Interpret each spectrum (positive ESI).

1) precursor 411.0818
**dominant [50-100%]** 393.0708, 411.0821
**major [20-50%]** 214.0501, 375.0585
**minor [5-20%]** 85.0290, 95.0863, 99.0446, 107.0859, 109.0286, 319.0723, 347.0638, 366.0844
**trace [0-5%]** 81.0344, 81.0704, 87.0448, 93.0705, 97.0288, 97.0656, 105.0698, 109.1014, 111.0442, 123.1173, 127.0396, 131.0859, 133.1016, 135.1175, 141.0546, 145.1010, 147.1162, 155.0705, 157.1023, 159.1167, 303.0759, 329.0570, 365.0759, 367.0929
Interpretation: Main product ions: 393.0708 C14H14FN8OS2+, 319.0723 C11H11N8O2S+, 107.0859 C8H11+, 85.0290 C4H5O2+. Level 4: C14H15FN8O2S2 | [M+H]+. tR 4.3 min.

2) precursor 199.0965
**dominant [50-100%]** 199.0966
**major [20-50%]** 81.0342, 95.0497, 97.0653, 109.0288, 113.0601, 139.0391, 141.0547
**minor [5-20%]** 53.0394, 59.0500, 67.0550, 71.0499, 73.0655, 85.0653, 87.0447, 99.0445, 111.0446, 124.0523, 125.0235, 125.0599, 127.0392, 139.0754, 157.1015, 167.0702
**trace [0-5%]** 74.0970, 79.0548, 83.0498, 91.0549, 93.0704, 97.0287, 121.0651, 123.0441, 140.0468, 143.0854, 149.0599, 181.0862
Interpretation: The ion is C10H15O4+. tR 4.3 min.

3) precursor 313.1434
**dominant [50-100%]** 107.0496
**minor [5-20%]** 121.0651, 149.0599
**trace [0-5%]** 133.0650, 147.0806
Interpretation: Peaks explained: 149.0599 C9H9O2+, 147.0806 C10H11O+, 121.0651 C8H9O+, 107.0496 C7H7O+. Likely formula C19H20O4 ([M+H]+, ion C19H21O4+). tR 4.3 min.
Ranked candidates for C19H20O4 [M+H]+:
- 23% Tetrahydrobisdemethoxydiferuloylmethane, O=C(CCc1ccc(O)cc1)CC(=O)CCc1ccc(O)cc1
- 77% none of these

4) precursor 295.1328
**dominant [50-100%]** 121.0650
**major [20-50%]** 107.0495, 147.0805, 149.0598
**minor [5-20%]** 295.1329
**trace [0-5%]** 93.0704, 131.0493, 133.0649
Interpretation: The ion is C19H19O3+. tR 4.3 min.

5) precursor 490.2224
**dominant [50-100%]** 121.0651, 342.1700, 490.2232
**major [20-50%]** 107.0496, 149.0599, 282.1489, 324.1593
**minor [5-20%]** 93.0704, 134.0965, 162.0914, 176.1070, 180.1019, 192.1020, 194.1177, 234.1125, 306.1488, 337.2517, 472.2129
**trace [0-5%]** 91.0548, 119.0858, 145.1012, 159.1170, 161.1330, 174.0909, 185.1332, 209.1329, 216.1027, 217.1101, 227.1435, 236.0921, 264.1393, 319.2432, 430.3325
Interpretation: Fragment formulas: 342.1700 C20H24NO4+, 324.1593 C20H22NO3+, 149.0599 C9H9O2+, 121.0651 C8H9O+. Tentative composition C29H32NO6+. tR 4.3 min.

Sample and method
Organism: Homo sapiens
MS platform: Q Exactive
Extract: methanol-water (1:1)
Clinical group: rheumatoid arthritis
Material: feces
Time: visit T1
Treatment: anti-inflammatory diet
Method: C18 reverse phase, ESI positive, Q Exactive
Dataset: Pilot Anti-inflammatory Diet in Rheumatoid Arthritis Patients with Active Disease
Tags: rheumatoid arthritis, diet
